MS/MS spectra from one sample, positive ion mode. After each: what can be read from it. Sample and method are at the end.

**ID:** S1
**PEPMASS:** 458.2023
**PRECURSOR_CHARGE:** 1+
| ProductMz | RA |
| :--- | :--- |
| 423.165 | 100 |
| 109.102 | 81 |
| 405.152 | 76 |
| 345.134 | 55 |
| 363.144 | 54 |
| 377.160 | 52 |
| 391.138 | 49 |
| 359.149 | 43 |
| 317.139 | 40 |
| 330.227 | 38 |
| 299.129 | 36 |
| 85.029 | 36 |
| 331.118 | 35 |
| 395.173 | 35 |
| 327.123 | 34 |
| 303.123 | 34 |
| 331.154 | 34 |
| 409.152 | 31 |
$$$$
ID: C21H32NO10+; most likely C21H28O10 as [M+NH4]+. No structure assigned. Confidence 0.95. RT = 5.5 min.
Assigned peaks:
- 85.029 = C4H5O2+
- 109.102 = C8H13+
- 299.129 = C18H19O4+
- 317.139 = C18H21O5+
- 327.123 = C19H19O5+
- 331.118 = C18H19O6+
- 331.154 = C19H23O5+
- 345.134 = C19H21O6+
- 363.144 = C19H23O7+
- 377.160 = C20H25O7+
- 423.165 = C21H27O9+

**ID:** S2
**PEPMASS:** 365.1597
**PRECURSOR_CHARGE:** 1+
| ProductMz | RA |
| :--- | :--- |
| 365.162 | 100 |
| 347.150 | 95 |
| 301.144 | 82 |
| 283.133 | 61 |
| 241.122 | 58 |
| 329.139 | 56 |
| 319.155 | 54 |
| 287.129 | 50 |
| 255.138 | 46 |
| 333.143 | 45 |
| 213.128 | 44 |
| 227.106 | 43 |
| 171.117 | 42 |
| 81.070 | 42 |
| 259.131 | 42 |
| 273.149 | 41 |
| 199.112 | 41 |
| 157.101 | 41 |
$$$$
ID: C19H25O7+; most likely C19H24O7 as [M+H]+. No structure assigned. Confidence 0.94. RT = 5.4 min.
Assigned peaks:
- 81.070 = C6H9+
- 157.101 = C12H13+
- 171.117 = C13H15+
- 199.112 = C14H15O+
- 213.128 = C15H17O+
- 227.106 = C15H15O2+
- 241.122 = C16H17O2+
- 255.138 = C17H19O2+
- 273.149 = C17H21O3+
- 283.133 = C18H19O3+
- 287.129 = C17H19O4+
- 301.144 = C18H21O4+
- 319.155 = C18H23O5+
- 329.139 = C19H21O5+
- 347.150 = C19H23O6+
- 365.162 = C19H25O7+ (precursor)

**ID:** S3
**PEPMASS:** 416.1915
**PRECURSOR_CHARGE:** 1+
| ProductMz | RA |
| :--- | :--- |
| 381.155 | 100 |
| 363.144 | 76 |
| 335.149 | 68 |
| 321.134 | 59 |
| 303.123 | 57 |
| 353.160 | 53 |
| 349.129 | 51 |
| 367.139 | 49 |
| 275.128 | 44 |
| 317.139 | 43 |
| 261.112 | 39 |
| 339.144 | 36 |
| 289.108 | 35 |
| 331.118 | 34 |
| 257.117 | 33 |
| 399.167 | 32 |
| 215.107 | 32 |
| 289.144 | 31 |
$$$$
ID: C19H30NO9+; most likely C19H26O9 as [M+NH4]+. No structure assigned. Confidence 0.97. RT = 5.6 min.
Assigned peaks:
- 215.107 = C14H15O2+
- 257.117 = C16H17O3+
- 275.128 = C16H19O4+
- 289.108 = C16H17O5+
- 289.144 = C17H21O4+
- 303.123 = C17H19O5+
- 317.139 = C18H21O5+
- 321.134 = C17H21O6+
- 331.118 = C18H19O6+
- 335.149 = C18H23O6+
- 339.144 = C17H23O7+
- 349.129 = C18H21O7+
- 353.160 = C18H25O7+
- 367.139 = C18H23O8+
- 381.155 = C19H25O8+

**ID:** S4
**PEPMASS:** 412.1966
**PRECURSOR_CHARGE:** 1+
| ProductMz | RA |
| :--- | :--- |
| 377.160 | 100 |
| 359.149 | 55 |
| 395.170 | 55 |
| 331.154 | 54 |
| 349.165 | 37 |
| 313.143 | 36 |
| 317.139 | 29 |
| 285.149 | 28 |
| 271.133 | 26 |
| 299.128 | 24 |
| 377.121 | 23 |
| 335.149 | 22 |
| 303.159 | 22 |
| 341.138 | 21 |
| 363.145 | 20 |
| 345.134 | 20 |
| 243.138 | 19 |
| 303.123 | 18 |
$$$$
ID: C20H30NO8+; most likely C20H26O8 as [M+NH4]+. No structure assigned. Confidence 0.96. RT = 5.6 min.
Assigned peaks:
- 243.138 = C16H19O2+
- 271.133 = C17H19O3+
- 285.149 = C18H21O3+
- 299.128 = C18H19O4+
- 303.123 = C17H19O5+
- 303.159 = C18H23O4+
- 313.143 = C19H21O4+
- 317.139 = C18H21O5+
- 331.154 = C19H23O5+
- 335.149 = C18H23O6+
- 341.138 = C20H21O5+
- 345.134 = C19H21O6+
- 349.165 = C19H25O6+
- 363.145 = C19H23O7+
- 377.160 = C20H25O7+
- 395.170 = C20H27O8+

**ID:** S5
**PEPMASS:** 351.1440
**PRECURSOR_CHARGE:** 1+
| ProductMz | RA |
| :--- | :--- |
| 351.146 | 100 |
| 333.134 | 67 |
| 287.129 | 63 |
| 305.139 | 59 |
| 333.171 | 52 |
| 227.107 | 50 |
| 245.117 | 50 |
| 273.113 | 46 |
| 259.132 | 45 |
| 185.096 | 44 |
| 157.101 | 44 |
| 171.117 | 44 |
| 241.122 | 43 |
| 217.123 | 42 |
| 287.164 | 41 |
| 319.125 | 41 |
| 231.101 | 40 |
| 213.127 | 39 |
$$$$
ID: Ion formula C18H23O7+; adduct and structure open. Confidence 1.00. RT = 5.5 min.
Assigned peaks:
- 157.101 = C12H13+
- 171.117 = C13H15+
- 185.096 = C13H13O+
- 213.127 = C15H17O+
- 217.123 = C14H17O2+
- 227.107 = C15H15O2+
- 241.122 = C16H17O2+
- 273.113 = C16H17O4+
- 287.129 = C17H19O4+
- 305.139 = C17H21O5+
- 333.134 = C18H21O6+
- 351.146 = C18H23O7+ (precursor)

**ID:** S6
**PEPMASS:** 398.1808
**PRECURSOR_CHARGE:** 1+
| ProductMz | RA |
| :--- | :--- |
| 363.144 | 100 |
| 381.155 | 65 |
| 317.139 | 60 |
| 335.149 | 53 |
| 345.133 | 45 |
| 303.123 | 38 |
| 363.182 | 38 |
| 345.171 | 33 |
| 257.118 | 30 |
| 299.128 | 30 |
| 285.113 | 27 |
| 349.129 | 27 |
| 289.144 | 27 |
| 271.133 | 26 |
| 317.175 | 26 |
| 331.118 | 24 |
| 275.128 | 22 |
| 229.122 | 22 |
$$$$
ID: C19H28NO8+; most likely C19H24O8 as [M+NH4]+. No structure assigned. Confidence 0.98. RT = 5.6 min.
Assigned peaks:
- 229.122 = C15H17O2+
- 257.118 = C16H17O3+
- 271.133 = C17H19O3+
- 275.128 = C16H19O4+
- 285.113 = C17H17O4+
- 289.144 = C17H21O4+
- 299.128 = C18H19O4+
- 303.123 = C17H19O5+
- 317.139 = C18H21O5+
- 331.118 = C18H19O6+
- 335.149 = C18H23O6+
- 345.133 = C19H21O6+
- 349.129 = C18H21O7+
- 363.144 = C19H23O7+
- 381.155 = C19H25O8+

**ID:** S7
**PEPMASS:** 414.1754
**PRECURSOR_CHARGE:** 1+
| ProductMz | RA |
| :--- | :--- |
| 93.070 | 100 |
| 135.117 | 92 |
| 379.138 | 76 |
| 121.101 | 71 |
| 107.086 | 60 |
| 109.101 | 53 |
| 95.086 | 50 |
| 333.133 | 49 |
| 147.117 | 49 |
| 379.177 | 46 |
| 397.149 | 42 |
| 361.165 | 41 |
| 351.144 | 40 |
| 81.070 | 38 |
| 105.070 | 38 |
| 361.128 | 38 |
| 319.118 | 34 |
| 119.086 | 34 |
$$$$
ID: C19H28NO9+; most likely C19H24O9 as [M+NH4]+. No structure assigned. Confidence 0.99. RT = 5.4 min.
Assigned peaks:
- 81.070 = C6H9+
- 93.070 = C7H9+
- 95.086 = C7H11+
- 105.070 = C8H9+
- 107.086 = C8H11+
- 109.101 = C8H13+
- 119.086 = C9H11+
- 121.101 = C9H13+
- 135.117 = C10H15+
- 147.117 = C11H15+

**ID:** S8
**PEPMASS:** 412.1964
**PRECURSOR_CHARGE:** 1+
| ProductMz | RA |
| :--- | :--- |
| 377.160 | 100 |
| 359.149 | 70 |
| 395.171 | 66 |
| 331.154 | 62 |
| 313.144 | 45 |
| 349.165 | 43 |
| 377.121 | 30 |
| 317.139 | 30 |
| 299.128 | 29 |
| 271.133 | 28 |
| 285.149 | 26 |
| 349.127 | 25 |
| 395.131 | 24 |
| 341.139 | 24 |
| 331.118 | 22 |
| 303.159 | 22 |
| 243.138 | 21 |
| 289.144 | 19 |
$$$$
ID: C20H30NO8+; most likely C20H26O8 as [M+NH4]+. No structure assigned. Confidence 0.96. RT = 5.4 min.
Assigned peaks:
- 243.138 = C16H19O2+
- 271.133 = C17H19O3+
- 285.149 = C18H21O3+
- 289.144 = C17H21O4+
- 299.128 = C18H19O4+
- 303.159 = C18H23O4+
- 313.144 = C19H21O4+
- 317.139 = C18H21O5+
- 331.154 = C19H23O5+
- 341.139 = C20H21O5+
- 349.165 = C19H25O6+
- 359.149 = C20H23O6+
- 377.160 = C20H25O7+
- 395.171 = C20H27O8+

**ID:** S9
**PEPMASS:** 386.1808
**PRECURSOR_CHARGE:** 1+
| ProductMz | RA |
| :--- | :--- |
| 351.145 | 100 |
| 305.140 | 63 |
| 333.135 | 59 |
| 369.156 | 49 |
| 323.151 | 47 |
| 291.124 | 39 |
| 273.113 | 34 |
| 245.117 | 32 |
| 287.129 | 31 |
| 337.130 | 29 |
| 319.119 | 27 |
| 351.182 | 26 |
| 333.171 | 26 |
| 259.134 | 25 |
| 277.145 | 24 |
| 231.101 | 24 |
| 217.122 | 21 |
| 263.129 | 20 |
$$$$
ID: C18H28NO8+; most likely C18H24O8 as [M+NH4]+. No structure assigned. Confidence 0.98. RT = 5.5 min.
Assigned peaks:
- 217.122 = C14H17O2+
- 245.117 = C15H17O3+
- 259.134 = C16H19O3+
- 263.129 = C15H19O4+
- 273.113 = C16H17O4+
- 277.145 = C16H21O4+
- 287.129 = C17H19O4+
- 291.124 = C16H19O5+
- 305.140 = C17H21O5+
- 319.119 = C17H19O6+
- 323.151 = C17H23O6+
- 333.135 = C18H21O6+
- 337.130 = C17H21O7+
- 351.145 = C18H23O7+
- 369.156 = C18H25O8+

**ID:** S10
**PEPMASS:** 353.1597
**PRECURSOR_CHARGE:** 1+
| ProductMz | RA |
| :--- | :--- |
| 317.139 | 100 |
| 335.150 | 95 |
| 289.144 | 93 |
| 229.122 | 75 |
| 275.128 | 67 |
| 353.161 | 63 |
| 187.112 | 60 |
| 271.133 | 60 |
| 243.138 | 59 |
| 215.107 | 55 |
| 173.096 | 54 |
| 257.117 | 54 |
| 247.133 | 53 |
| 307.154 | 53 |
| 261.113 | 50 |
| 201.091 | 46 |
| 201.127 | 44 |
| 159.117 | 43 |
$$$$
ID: Ion formula C18H25O7+; adduct and structure open. Confidence 1.00. RT = 5.6 min.
Assigned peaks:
- 159.117 = C12H15+
- 173.096 = C12H13O+
- 187.112 = C13H15O+
- 201.091 = C13H13O2+
- 201.127 = C14H17O+
- 215.107 = C14H15O2+
- 229.122 = C15H17O2+
- 243.138 = C16H19O2+
- 247.133 = C15H19O3+
- 257.117 = C16H17O3+
- 261.113 = C15H17O4+
- 271.133 = C17H19O3+
- 275.128 = C16H19O4+
- 289.144 = C17H21O4+
- 307.154 = C17H23O5+
- 317.139 = C18H21O5+
- 335.150 = C18H23O6+
- 353.161 = C18H25O7+ (precursor)

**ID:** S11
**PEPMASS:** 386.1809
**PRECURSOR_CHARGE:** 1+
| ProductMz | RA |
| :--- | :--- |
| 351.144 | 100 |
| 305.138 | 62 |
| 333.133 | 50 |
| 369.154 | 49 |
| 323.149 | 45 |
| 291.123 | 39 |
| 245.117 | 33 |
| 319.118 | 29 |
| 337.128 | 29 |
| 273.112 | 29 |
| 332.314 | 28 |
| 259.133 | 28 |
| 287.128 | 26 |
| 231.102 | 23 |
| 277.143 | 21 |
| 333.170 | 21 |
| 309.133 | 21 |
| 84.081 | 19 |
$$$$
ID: C18H28NO8+; most likely C18H24O8 as [M+NH4]+. No structure assigned. Confidence 0.97. RT = 5.6 min.
Assigned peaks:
- 245.117 = C15H17O3+
- 259.133 = C16H19O3+
- 273.112 = C16H17O4+
- 277.143 = C16H21O4+
- 287.128 = C17H19O4+
- 291.123 = C16H19O5+
- 305.138 = C17H21O5+
- 309.133 = C16H21O6+
- 319.118 = C17H19O6+
- 323.149 = C17H23O6+
- 333.133 = C18H21O6+
- 337.128 = C17H21O7+
- 351.144 = C18H23O7+

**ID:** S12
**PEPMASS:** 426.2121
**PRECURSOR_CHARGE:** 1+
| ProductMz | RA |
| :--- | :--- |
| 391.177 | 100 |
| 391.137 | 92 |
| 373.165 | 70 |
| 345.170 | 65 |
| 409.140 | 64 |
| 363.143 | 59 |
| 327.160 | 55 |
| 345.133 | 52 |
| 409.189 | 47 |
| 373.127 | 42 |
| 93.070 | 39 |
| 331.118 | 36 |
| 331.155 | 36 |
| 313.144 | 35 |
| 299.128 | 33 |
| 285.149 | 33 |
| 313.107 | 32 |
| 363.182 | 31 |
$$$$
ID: C21H32NO8+; most likely C21H28O8 as [M+NH4]+. No structure assigned. Confidence 0.95. RT = 5.7 min.
Assigned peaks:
- 93.070 = C7H9+
- 285.149 = C18H21O3+
- 299.128 = C18H19O4+
- 313.144 = C19H21O4+
- 327.160 = C20H23O4+
- 331.118 = C18H19O6+
- 331.155 = C19H23O5+
- 345.170 = C20H25O5+
- 363.182 = C20H27O6+
- 373.165 = C21H25O6+
- 391.177 = C21H27O7+

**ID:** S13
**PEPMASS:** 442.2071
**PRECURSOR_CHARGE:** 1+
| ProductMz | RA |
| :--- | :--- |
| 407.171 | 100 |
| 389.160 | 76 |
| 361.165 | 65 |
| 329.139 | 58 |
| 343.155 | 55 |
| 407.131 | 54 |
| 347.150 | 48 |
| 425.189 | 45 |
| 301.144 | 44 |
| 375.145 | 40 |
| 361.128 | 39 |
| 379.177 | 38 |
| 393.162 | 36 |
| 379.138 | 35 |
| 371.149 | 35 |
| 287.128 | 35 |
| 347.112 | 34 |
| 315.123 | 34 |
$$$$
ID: C21H32NO9+; most likely C21H28O9 as [M+NH4]+. No structure assigned. Confidence 0.98. RT = 5.6 min.
Assigned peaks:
- 301.144 = C18H21O4+
- 315.123 = C18H19O5+
- 329.139 = C19H21O5+
- 343.155 = C20H23O5+
- 347.150 = C19H23O6+
- 361.165 = C20H25O6+
- 371.149 = C21H23O6+
- 375.145 = C20H23O7+
- 379.177 = C20H27O7+
- 389.160 = C21H25O7+
- 407.171 = C21H27O8+

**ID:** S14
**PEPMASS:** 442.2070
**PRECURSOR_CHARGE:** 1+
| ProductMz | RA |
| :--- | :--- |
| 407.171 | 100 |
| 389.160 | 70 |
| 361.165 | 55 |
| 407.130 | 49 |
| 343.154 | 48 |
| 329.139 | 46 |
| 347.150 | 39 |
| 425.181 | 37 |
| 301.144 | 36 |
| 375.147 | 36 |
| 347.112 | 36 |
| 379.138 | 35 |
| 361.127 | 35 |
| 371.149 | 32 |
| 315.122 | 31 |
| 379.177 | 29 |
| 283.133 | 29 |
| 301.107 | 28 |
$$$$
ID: Ion formula C21H32NO9+; adduct and structure open. Confidence 0.99. RT = 5.5 min.
Assigned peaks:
- 283.133 = C18H19O3+
- 301.144 = C18H21O4+
- 329.139 = C19H21O5+
- 343.154 = C20H23O5+
- 347.150 = C19H23O6+
- 361.165 = C20H25O6+
- 379.177 = C20H27O7+
- 389.160 = C21H25O7+
- 407.171 = C21H27O8+
- 425.181 = C21H29O9+

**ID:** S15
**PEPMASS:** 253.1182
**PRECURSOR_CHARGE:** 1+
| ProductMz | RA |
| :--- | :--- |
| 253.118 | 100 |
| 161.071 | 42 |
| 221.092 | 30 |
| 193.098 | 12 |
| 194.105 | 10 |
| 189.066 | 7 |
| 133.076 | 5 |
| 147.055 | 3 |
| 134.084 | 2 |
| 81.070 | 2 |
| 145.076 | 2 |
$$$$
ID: C12H17N2O4+; most likely C12H16N2O4 as [M+H]+. No structure assigned. Confidence 0.99. RT = 5.6 min.
Chance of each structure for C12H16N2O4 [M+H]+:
- methyl 3-[5-(3-methoxy-3-oxopropyl)pyrazin-2-yl]propanoate, COC(=O)CCc1cnc(CCC(=O)OC)cn1 (0.11)
- not listed (0.89)
Assigned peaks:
- 81.070 = C6H9+
- 133.076 = C8H9N2+
- 147.055 = C8H7N2O+
- 161.071 = C9H9N2O+
- 189.066 = C10H9N2O2+
- 193.098 = C10H13N2O2+
- 194.105 = C10H14N2O2+•
- 221.092 = C11H13N2O3+
- 253.118 = C12H17N2O4+ (precursor)

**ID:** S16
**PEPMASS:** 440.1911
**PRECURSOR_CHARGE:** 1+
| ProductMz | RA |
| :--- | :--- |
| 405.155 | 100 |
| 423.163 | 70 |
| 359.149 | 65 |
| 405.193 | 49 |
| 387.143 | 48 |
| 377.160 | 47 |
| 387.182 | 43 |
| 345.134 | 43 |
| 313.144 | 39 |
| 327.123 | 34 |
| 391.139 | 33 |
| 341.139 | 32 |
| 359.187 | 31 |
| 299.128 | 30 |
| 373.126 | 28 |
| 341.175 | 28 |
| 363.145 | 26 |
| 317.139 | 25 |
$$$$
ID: C21H30NO9+; most likely C21H26O9 as [M+NH4]+. No structure assigned. Confidence 0.96. RT = 5.7 min.
Assigned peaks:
- 299.128 = C18H19O4+
- 313.144 = C19H21O4+
- 317.139 = C18H21O5+
- 327.123 = C19H19O5+
- 341.139 = C20H21O5+
- 345.134 = C19H21O6+
- 359.149 = C20H23O6+
- 363.145 = C19H23O7+
- 377.160 = C20H25O7+
- 391.139 = C20H23O8+
- 405.155 = C21H25O8+

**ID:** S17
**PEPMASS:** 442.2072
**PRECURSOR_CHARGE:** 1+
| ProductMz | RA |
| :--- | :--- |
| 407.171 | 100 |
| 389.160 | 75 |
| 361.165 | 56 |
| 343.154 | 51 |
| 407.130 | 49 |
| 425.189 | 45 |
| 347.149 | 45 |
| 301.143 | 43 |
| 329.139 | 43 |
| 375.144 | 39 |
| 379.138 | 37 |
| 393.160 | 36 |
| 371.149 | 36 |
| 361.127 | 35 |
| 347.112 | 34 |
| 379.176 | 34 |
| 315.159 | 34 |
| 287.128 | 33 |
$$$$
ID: C21H32NO9+; most likely C21H28O9 as [M+NH4]+. No structure assigned. Confidence 0.98. RT = 5.7 min.
Assigned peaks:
- 315.159 = C19H23O4+
- 329.139 = C19H21O5+
- 347.149 = C19H23O6+
- 361.165 = C20H25O6+
- 375.144 = C20H23O7+
- 379.176 = C20H27O7+
- 389.160 = C21H25O7+
- 407.171 = C21H27O8+

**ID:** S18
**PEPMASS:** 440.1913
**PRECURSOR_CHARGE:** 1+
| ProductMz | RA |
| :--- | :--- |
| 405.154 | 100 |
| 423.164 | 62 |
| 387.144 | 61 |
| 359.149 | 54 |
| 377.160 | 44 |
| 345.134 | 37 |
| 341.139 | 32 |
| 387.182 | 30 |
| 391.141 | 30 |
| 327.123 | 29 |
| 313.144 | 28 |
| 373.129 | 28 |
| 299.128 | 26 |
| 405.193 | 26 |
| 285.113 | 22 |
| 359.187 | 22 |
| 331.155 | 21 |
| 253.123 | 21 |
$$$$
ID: C21H30NO9+; most likely C21H26O9 as [M+NH4]+. No structure assigned. Confidence 0.97. RT = 5.5 min.
Assigned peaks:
- 299.128 = C18H19O4+
- 313.144 = C19H21O4+
- 327.123 = C19H19O5+
- 331.155 = C19H23O5+
- 341.139 = C20H21O5+
- 345.134 = C19H21O6+
- 359.149 = C20H23O6+
- 373.129 = C20H21O7+
- 377.160 = C20H25O7+
- 391.141 = C20H23O8+
- 405.154 = C21H25O8+

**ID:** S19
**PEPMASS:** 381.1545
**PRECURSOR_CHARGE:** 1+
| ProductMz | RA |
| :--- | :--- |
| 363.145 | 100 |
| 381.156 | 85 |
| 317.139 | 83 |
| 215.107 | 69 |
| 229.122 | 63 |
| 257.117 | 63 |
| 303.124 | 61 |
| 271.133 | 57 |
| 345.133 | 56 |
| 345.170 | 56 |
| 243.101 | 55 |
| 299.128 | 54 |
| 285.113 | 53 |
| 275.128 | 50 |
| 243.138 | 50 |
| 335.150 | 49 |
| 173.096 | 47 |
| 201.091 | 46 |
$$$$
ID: Ion formula C19H25O8+; adduct and structure open. Confidence 1.00. RT = 5.4 min.
Assigned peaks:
- 173.096 = C12H13O+
- 201.091 = C13H13O2+
- 215.107 = C14H15O2+
- 229.122 = C15H17O2+
- 243.101 = C15H15O3+
- 243.138 = C16H19O2+
- 271.133 = C17H19O3+
- 275.128 = C16H19O4+
- 285.113 = C17H17O4+
- 299.128 = C18H19O4+
- 303.124 = C17H19O5+
- 317.139 = C18H21O5+
- 335.150 = C18H23O6+
- 345.133 = C19H21O6+
- 363.145 = C19H23O7+
- 381.156 = C19H25O8+ (precursor)

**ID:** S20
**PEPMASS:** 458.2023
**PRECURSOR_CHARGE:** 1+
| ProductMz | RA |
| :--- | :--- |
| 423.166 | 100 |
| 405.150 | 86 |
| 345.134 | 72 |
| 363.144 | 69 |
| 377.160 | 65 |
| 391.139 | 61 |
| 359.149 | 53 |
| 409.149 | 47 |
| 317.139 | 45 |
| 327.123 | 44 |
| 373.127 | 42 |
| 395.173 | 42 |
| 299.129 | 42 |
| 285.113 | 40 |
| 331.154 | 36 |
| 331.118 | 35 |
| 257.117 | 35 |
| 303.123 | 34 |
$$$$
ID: C21H32NO10+; most likely C21H28O10 as [M+NH4]+. No structure assigned. Confidence 0.98. RT = 5.6 min.
Assigned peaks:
- 299.129 = C18H19O4+
- 317.139 = C18H21O5+
- 327.123 = C19H19O5+
- 331.118 = C18H19O6+
- 331.154 = C19H23O5+
- 345.134 = C19H21O6+
- 363.144 = C19H23O7+
- 377.160 = C20H25O7+
- 409.149 = C20H25O9+
- 423.166 = C21H27O9+

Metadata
Source given for the study: environmental samples
MS platform: Q Exactive
Preparation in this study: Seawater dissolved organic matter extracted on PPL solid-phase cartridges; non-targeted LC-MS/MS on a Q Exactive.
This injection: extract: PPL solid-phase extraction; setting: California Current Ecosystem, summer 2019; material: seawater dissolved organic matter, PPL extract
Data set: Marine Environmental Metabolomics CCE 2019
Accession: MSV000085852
